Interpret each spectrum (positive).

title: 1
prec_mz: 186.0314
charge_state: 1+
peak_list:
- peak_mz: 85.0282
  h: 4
  ann: "C4H5O2+ (C4H4ClN lost)"
- peak_mz: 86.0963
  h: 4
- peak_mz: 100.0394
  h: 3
  ann: "C4H6NO2+ (C4H3Cl lost)"
- peak_mz: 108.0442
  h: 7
  ann: "C6H6NO+ (C2H3ClO lost)"
- peak_mz: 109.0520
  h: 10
  ann: "C6H7NO+•"
- peak_mz: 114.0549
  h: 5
  ann: "C5H8NO2+ (C3HCl lost)"
- peak_mz: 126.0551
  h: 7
  ann: "C6H8NO2+ (C2HCl lost)"
- peak_mz: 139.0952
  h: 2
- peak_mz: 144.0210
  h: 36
  ann: "C6H7ClNO+ (C2H2O lost)"
- peak_mz: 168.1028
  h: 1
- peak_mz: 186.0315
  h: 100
  ann: "precursor"
Annotation: Ion C8H9ClNO2+, likely [M+H]+ of C8H8ClNO2; structure open. Confidence 0.97. RT = 582 s.
Candidates for C8H8ClNO2 [M+H]+, with the chance of each: N-(3-chloro-4-hydroxyphenyl)acetamide, CC(=O)Nc1ccc(O)c(Cl)c1 0.41; not listed 0.59

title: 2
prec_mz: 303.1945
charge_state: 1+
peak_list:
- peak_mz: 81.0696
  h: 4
  ann: "C6H9+"
- peak_mz: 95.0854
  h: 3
  ann: "C7H11+"
- peak_mz: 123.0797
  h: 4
  ann: "C8H11O+ (C11H16O2 lost)"
- peak_mz: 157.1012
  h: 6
  ann: "C12H13+ (C7H14O3 lost)"
- peak_mz: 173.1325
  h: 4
  ann: "C13H17+ (C6H10O3 lost)"
- peak_mz: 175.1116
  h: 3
  ann: "C12H15O+ (C7H12O2 lost)"
- peak_mz: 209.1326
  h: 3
  ann: "C16H17+ (C3H10O3 lost)"
- peak_mz: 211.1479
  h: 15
  ann: "C16H19+ (C3H8O3 lost)"
- peak_mz: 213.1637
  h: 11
  ann: "C16H21+ (C3H6O3 lost)"
- peak_mz: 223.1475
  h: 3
  ann: "C17H19+ (C2H8O3 lost)"
- peak_mz: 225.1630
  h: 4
  ann: "C17H21+ (C2H6O3 lost)"
- peak_mz: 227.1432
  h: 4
  ann: "C16H19O+ (C3H8O2 lost)"
- peak_mz: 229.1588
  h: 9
  ann: "C16H21O+ (C3H6O2 lost)"
- peak_mz: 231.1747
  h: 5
  ann: "C16H23O+ (C3H4O2 lost)"
- peak_mz: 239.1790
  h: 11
  ann: "C18H23+ (CH2O2 + H2O lost)"
- peak_mz: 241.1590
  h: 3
  ann: "C17H21O+ (C2H6O2 lost)"
- peak_mz: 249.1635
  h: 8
  ann: "C19H21+ (3 H2O lost)"
- peak_mz: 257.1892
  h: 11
  ann: "C18H25O+ (CH2O2 lost)"
- peak_mz: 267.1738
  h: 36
  ann: "C19H23O+ (2 H2O lost)"
- peak_mz: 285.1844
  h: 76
  ann: "C19H25O2+ (H2O lost)"
- peak_mz: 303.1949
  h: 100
  ann: "precursor"
Annotation: The ion is C19H27O3+. Likely class: Steroids and steroid derivatives. Confidence 1.00. RT = 592 s.
Candidates for C19H26O3 [M+H]+, with the chance of each: CC12CCC3C(CC=C4CC(=O)CCC43C)C1CC(O)C2=O 0.30; CC12CCC(O)CC1=CCC1C2CCC2(C)C(=O)C3OC3C12 0.18; 7-Keto-dehydroepiandrosterone, CC12CCC3C(C(=O)C=C4CC(O)CCC43C)C1CCC2=O 0.04; not listed 0.48

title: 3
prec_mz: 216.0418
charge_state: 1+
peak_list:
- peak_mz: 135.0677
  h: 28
  ann: "C8H9NO+•"
- peak_mz: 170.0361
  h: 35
  ann: "C8H9ClNO+ (CH2O2 lost)"
- peak_mz: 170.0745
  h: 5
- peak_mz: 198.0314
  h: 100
  ann: "C9H9ClNO2+ (H2O lost)"
- peak_mz: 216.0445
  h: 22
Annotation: Ion C9H11ClNO3+, likely [M+H]+ of C9H10ClNO3; structure open. Confidence 0.98. RT = 589 s.
Candidates for C9H10ClNO3 [M+H]+, with the chance of each: 3-Chlorotyrosine, NC(Cc1ccc(O)c(Cl)c1)C(=O)O 0.11; 2-amino-4-chloro-3-hydroxy-5,6-dimethylbenzoic acid, Cc1c(C)c(C(=O)O)c(N)c(O)c1Cl 0.04; not listed 0.85

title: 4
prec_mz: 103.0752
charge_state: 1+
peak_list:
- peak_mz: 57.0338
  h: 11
  ann: "C3H5O+ (C2H6O lost)"
- peak_mz: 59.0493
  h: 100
  ann: "C3H7O+ (C2H4O lost)"
- peak_mz: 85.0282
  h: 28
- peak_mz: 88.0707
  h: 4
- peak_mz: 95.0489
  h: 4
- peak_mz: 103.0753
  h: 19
  ann: "precursor"
Annotation: The ion is C5H11O2+. Confidence 1.00. RT = 588 s.
Candidates for C5H10O2 [M+H]+, with the chance of each: 2,4-Dimethyl-1,3-dioxolane, CC1COC(C)O1 0.18; not listed 0.82

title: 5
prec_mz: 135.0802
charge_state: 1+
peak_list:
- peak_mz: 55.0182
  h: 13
  ann: "C3H3O+ (C6H8 lost)"
- peak_mz: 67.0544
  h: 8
  ann: "C5H7+ (C4H4O lost)"
- peak_mz: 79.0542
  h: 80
  ann: "C6H7+ (C3H4O lost)"
- peak_mz: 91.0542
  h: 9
  ann: "C7H7+ (C2H4O lost)"
- peak_mz: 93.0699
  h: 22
  ann: "C7H9+ (C2H2O lost)"
- peak_mz: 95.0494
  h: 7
  ann: "C6H7O+ (C3H4 lost)"
- peak_mz: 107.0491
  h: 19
  ann: "C7H7O+ (C2H4 lost)"
- peak_mz: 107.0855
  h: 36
  ann: "C8H11+ (CO lost)"
- peak_mz: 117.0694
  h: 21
  ann: "C9H9+ (H2O lost)"
- peak_mz: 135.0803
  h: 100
  ann: "precursor"
Annotation: The ion is C9H11O+. Confidence 1.00. RT = 582 s

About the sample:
Sample origin: Homo sapiens
Material: cord serum
Method: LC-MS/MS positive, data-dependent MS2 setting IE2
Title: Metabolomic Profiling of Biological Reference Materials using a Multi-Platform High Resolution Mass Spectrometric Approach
